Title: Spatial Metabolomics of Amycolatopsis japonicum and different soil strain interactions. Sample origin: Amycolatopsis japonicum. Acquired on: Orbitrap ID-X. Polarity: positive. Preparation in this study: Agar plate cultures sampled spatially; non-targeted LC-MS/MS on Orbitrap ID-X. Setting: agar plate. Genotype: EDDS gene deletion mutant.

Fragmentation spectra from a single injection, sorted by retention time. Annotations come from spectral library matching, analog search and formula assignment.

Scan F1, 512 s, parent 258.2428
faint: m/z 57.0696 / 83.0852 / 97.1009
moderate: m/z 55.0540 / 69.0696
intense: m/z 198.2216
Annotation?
Ion C15H32NO2+, likely [M+H]+ of C15H31NO2; structure open. Likely class: Carboxylic acids and derivatives. Estimated probability 0.95.
Ranked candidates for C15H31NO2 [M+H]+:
3-(dodecylamino)propanoic acid, CCCCCCCCCCCCNCCC(=O)O (0.51)
not listed (0.49)
Fragment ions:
198.2216 C13H28N+
97.1009 C7H13+
83.0852 C6H11+
69.0696 C5H9+
57.0696 C4H9+
55.0540 C4H7+

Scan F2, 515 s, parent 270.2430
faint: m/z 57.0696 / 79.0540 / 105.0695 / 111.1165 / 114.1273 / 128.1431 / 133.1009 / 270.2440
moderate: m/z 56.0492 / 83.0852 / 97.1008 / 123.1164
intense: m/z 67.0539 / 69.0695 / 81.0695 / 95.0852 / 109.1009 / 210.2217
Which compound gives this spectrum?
Ion C16H32NO2+, likely [M+H]+ of C16H31NO2; structure open. Estimated probability 0.83.
Fragment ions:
270.2440 C16H32NO2+ precursor
210.2217 C14H28N+
133.1009 C10H13+
128.1431 C8H18N+
123.1164 C9H15+
114.1273 C7H16N+
111.1165 C8H15+
109.1009 C8H13+
105.0695 C8H9+
97.1008 C7H13+
95.0852 C7H11+
83.0852 C6H11+
81.0695 C6H9+
79.0540 C6H7+
69.0695 C5H9+
67.0539 C5H7+
57.0696 C4H9+
56.0492 C3H6N+

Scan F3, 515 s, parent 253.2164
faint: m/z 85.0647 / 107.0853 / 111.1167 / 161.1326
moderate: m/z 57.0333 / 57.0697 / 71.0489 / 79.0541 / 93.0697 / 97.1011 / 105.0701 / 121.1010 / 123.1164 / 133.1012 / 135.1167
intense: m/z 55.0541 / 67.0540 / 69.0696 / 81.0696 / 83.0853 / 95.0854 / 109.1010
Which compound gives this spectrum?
The ion is C16H29O2+. Likely class: Fatty Acyls. Estimated probability 1.00.
Fragment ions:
135.1167 C10H15+
133.1012 C10H13+
123.1164 C9H15+
121.1010 C9H13+
111.1167 C8H15+
109.1010 C8H13+
107.0853 C8H11+
105.0701 C8H9+
97.1011 C7H13+
95.0854 C7H11+
93.0697 C7H9+
85.0647 C5H9O+
83.0853 C6H11+
81.0696 C6H9+
79.0541 C6H7+
71.0489 C4H7O+
69.0696 C5H9+
67.0540 C5H7+
57.0697 C4H9+
57.0333 C3H5O+
55.0541 C4H7+

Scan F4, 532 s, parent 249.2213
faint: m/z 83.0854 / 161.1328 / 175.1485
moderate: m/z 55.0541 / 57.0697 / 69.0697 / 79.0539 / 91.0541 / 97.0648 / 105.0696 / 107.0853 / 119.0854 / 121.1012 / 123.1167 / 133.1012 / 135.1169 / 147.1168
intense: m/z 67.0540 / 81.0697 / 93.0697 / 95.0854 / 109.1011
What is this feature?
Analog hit: FA 18:2 | [M+H-H2O]+ | delta -14.0157 | -CH2. (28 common, 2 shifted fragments) That gives C17H29O+.
Fragment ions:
175.1485 C13H19+
161.1328 C12H17+
147.1168 C11H15+
135.1169 C10H15+
133.1012 C10H13+
123.1167 C9H15+
121.1012 C9H13+
119.0854 C9H11+
109.1011 C8H13+
107.0853 C8H11+
105.0696 C8H9+
97.0648 C6H9O+
95.0854 C7H11+
93.0697 C7H9+
91.0541 C7H7+
83.0854 C6H11+
81.0697 C6H9+
79.0539 C6H7+
69.0697 C5H9+
67.0540 C5H7+
57.0697 C4H9+
55.0541 C4H7+

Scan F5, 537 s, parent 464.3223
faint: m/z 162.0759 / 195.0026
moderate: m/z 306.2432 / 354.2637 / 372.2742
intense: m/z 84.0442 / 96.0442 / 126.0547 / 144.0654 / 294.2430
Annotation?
Ion C23H46NO8+, likely [M+H]+ of C23H45NO8; structure open. Estimated probability 0.95.
Ranked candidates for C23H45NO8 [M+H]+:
CCCCCCCCCCCCCC(=O)NC1C(OCC(O)CO)OC(CO)C(O)C1O (in silico) (0.15)
not listed (0.85)
Fragment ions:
372.2742 C20H38NO5+
354.2637 C20H36NO4+
162.0759 C6H12NO4+
144.0654 C6H10NO3+
126.0547 C6H8NO2+
96.0442 C5H6NO+
84.0442 C4H6NO+

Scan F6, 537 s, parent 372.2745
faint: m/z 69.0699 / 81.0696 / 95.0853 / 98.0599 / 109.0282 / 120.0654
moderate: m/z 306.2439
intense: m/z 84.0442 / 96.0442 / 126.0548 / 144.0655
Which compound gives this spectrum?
The ion is C20H38NO5+. Estimated probability 1.00. May be an in-source fragment of F5.
Fragment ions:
144.0655 C6H10NO3+
126.0548 C6H8NO2+
120.0654 C4H10NO3+
109.0282 C6H5O2+
98.0599 C5H8NO+
96.0442 C5H6NO+
95.0853 C7H11+
84.0442 C4H6NO+
81.0696 C6H9+
69.0699 C5H9+

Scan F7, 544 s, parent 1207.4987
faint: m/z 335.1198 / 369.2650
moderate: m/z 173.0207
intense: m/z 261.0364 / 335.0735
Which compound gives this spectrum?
No confident match or formula.

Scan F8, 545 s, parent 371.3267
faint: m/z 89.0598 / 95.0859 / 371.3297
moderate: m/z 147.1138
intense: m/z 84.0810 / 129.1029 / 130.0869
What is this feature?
[M+H]+ of C21H42N2O3; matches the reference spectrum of C(CN)CCC(NC(=O)CCCCCCCCCCCCCC)C(=O)O. The spectrum does not place double bonds or branches.
Fragment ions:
371.3297 C21H43N2O3+ precursor
130.0869 C6H12NO2+
129.1029 C6H13N2O+
95.0859 C7H11+
84.0810 C5H10N+

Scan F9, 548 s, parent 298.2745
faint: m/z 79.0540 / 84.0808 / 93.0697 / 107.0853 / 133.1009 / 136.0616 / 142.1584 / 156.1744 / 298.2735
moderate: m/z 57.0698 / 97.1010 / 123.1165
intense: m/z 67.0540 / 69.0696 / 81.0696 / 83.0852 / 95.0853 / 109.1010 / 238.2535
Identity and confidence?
The ion is C18H36NO2+. Estimated probability 1.00.
Fragment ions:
298.2735 C18H36NO2+ precursor
238.2535 C16H32N+
156.1744 C10H22N+
142.1584 C9H20N+
133.1009 C10H13+
123.1165 C9H15+
109.1010 C8H13+
107.0853 C8H11+
97.1010 C7H13+
95.0853 C7H11+
93.0697 C7H9+
84.0808 C5H10N+
83.0852 C6H11+
81.0696 C6H9+
79.0540 C6H7+
69.0696 C5H9+
67.0540 C5H7+
57.0698 C4H9+

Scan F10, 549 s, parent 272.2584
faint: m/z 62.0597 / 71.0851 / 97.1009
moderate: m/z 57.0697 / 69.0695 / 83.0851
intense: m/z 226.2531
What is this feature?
Level 3: related to *NCC(=O)O with * = one 18:1 alkyl chain, with -C4H6 (-54.0470 Da). (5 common, 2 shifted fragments) Formula C16H33NO2, [M+H]+. The link is tentative.
Fragment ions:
226.2531 C15H32N+
97.1009 C7H13+
83.0851 C6H11+
71.0851 C5H11+
69.0695 C5H9+
57.0697 C4H9+

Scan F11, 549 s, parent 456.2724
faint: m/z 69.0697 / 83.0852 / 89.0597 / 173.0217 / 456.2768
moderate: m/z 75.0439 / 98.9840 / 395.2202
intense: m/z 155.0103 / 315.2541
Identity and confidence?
The ion is C20H43NO8P+. Likely class: Glycerophospholipids. Estimated probability 1.00.
Fragment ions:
456.2768 C20H43NO8P+ precursor
395.2202 C18H36O7P+
173.0217 C3H10O6P+
155.0103 C3H8O5P+
98.9840 H4O4P+
89.0597 C4H9O2+
83.0852 C6H11+
75.0439 C3H7O2+
69.0697 C5H9+

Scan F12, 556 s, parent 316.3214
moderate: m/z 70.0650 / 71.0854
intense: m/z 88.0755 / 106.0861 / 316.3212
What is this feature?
The ion is C19H42NO2+. Estimated probability 1.00.
Fragment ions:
316.3212 C19H42NO2+ precursor
71.0854 C5H11+

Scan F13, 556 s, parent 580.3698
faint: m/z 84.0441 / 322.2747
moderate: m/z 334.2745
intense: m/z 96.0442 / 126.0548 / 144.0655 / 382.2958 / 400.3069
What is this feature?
Ion C28H54NO11+, likely [M+H]+ of C28H53NO11; structure open. Estimated probability 0.99.
Ranked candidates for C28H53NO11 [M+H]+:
CCCCCCCCCCCCCCCC(=O)NC1C(OC2OC(CO)C(O)C(O)C2O)OC(CO)C(O)C1O (in silico) (0.09)
CCCCCCCCCCCCCCCC(=O)NC1C(O)OC(CO)C(OC2OC(CO)C(O)C(O)C2O)C1O (in silico) (0.07)
CCCCCCCCCCCCCCCC(=O)NC1C(OC2C(O)C(O)C(O)C(O)C2O)OC(CO)C(O)C1O (in silico) (0.03)
not listed (0.81)
Fragment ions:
400.3069 C22H42NO5+
382.2958 C22H40NO4+
322.2747 C20H36NO2+
144.0655 C6H10NO3+
126.0548 C6H8NO2+
96.0442 C5H6NO+
84.0441 C4H6NO+

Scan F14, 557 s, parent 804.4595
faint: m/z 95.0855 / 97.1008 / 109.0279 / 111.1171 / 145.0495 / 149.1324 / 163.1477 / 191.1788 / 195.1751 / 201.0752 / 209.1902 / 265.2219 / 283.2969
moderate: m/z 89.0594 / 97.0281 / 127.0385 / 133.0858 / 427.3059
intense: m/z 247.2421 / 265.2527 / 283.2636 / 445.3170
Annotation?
Ion C36H70NO18+, likely [M+NH4]+ of C36H66O18; structure open. Estimated probability 0.90.
Fragment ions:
445.3170 C24H45O7+
427.3059 C24H43O6+
283.2636 C18H35O2+
265.2527 C18H33O+
247.2421 C18H31+
209.1902 C14H25O+
201.0752 C9H13O5+
195.1751 C13H23O+
191.1788 C14H23+
163.1477 C12H19+
149.1324 C11H17+
145.0495 C6H9O4+
133.0858 C6H13O3+
127.0385 C6H7O3+
111.1171 C8H15+
109.0279 C6H5O2+
97.1008 C7H13+
97.0281 C5H5O2+
95.0855 C7H11+
89.0594 C4H9O2+

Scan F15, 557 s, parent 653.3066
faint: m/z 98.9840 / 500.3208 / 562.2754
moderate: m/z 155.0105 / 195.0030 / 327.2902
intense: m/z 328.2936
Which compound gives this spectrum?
No annotation.

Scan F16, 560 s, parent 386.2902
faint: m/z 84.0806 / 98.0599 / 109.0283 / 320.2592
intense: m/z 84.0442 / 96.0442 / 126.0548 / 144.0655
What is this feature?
The ion is C21H40NO5+. Estimated probability 1.00.
Fragment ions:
320.2592 C20H34NO2+
144.0655 C6H10NO3+
126.0548 C6H8NO2+
109.0283 C6H5O2+
98.0599 C5H8NO+
96.0442 C5H6NO+
84.0806 C5H10N+
84.0442 C4H6NO+

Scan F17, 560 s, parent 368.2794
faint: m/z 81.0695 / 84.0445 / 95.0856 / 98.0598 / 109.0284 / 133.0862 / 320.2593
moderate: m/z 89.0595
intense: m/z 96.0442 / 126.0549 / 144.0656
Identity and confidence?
The ion is C21H38NO4+. Estimated probability 0.96.
Fragment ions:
320.2593 C20H34NO2+
144.0656 C6H10NO3+
126.0549 C6H8NO2+
109.0284 C6H5O2+
98.0598 C5H8NO+
96.0442 C5H6NO+
95.0856 C7H11+
84.0445 C4H6NO+
81.0695 C6H9+

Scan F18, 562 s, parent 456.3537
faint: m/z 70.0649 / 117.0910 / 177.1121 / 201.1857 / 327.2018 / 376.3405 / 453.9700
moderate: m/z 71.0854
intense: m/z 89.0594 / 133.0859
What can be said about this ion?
Ion C22H50NO8+, likely [M+NH4]+ of C22H46O8; structure open. Estimated probability 0.96.
Ranked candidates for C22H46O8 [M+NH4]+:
CCCCCCCCOCCOCCOCCOCCOCCOCCOCCO (0.47)
CCCCC(CC)COCCOCCOCCOCCOCCOCCOCCO (0.09)
not listed (0.44)
Fragment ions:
376.3405 C21H46NO4+
327.2018 C14H31O8+
177.1121 C8H17O4+
133.0859 C6H13O3+
117.0910 C6H13O2+
89.0594 C4H9O2+
71.0854 C5H11+

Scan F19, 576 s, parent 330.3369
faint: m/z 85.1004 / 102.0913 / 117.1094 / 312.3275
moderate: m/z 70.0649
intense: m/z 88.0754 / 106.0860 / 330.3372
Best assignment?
The ion is C20H44NO2+. Estimated probability 1.00.
Fragment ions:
330.3372 C20H44NO2+ precursor
85.1004 C6H13+

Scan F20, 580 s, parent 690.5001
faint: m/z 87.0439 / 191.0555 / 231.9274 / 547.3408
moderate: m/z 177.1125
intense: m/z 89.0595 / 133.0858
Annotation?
Ion C33H72NO13+, likely [M+NH4]+ of C33H68O13; structure open. Estimated probability 0.92.
Ranked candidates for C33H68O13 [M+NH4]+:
CCCCCCCCCOCCOCCOCCOCCOCCOCCOCCOCCOCCOCCOCCOCCO (0.53)
not listed (0.47)
Fragment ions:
191.0555 C7H11O6+
177.1125 C8H17O4+
133.0858 C6H13O3+
89.0595 C4H9O2+
87.0439 C4H7O2+

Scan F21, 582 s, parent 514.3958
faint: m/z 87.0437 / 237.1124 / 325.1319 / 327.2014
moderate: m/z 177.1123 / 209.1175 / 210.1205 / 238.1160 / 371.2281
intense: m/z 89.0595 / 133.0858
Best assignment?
Ion C25H56NO9+, likely [M+NH4]+ of C25H52O9; structure open. Estimated probability 0.97.
Ranked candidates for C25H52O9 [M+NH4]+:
CCCCCCCCCOCCOCCOCCOCCOCCOCCOCCOCCO (0.10)
CCCCCCCC(C)OCCOCCOCCOCCOCCOCCOCCOCCO (in silico) (0.07)
not listed (0.83)
Fragment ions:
371.2281 C16H35O9+
327.2014 C14H31O8+
237.1124 C13H17O4+
209.1175 C12H17O3+
177.1123 C8H17O4+
133.0858 C6H13O3+
89.0595 C4H9O2+
87.0437 C4H7O2+

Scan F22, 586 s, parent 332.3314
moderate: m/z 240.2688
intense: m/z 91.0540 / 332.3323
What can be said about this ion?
[M]+ of C23H42N: Benzyl-dimethyl-tetradecylammonium, CCCCCCCCCCCCCC[N+](C)(C)Cc1ccccc1, or an isomer much like it. Estimated probability 0.90.
Ranked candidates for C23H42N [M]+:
Benzyl-dimethyl-tetradecylammonium, CCCCCCCCCCCCCC[N+](C)(C)Cc1ccccc1 (0.90)
not listed (0.10)
Fragment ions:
332.3323 C23H42N+ precursor
240.2688 C16H34N+
91.0540 C7H7+

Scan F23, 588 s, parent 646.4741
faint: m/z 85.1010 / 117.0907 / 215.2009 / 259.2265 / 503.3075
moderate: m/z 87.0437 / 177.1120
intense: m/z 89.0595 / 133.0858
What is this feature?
Level 3: related to the [M+NH4]+ ion of Polidocanol, CCCCCCCCCCCCOCCOCCOCCOCCOCCOCCOCCOCCOCCO, with +CH2O2 (+46.0055 Da). 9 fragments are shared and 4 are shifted. Formula C31H64O12, [M+NH4]+. The formula is firmer than the structure.
Fragment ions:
259.2265 C15H31O3+
215.2009 C13H27O2+
177.1120 C8H17O4+
133.0858 C6H13O3+
117.0907 C6H13O2+
89.0595 C4H9O2+
87.0437 C4H7O2+
85.1010 C6H13+

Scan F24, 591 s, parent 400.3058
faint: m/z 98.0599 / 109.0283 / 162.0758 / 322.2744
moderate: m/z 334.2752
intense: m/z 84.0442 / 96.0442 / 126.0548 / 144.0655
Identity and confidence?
The ion is C22H42NO5+. Estimated probability 1.00.
Fragment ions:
322.2744 C20H36NO2+
162.0758 C6H12NO4+
144.0655 C6H10NO3+
126.0548 C6H8NO2+
109.0283 C6H5O2+
98.0599 C5H8NO+
96.0442 C5H6NO+
84.0442 C4H6NO+

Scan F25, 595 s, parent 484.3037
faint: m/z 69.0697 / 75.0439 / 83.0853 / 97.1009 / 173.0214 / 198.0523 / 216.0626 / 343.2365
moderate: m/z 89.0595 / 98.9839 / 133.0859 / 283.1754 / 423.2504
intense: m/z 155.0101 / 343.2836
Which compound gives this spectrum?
The ion is C22H47NO8P+. Estimated probability 0.99.
Fragment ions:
423.2504 C20H40O7P+
343.2836 C20H39O4+
216.0626 C5H15NO6P+
198.0523 C5H13NO5P+
173.0214 C3H10O6P+
155.0101 C3H8O5P+
133.0859 C6H13O3+
98.9839 H4O4P+
97.1009 C7H13+
89.0595 C4H9O2+
83.0853 C6H11+
75.0439 C3H7O2+
69.0697 C5H9+
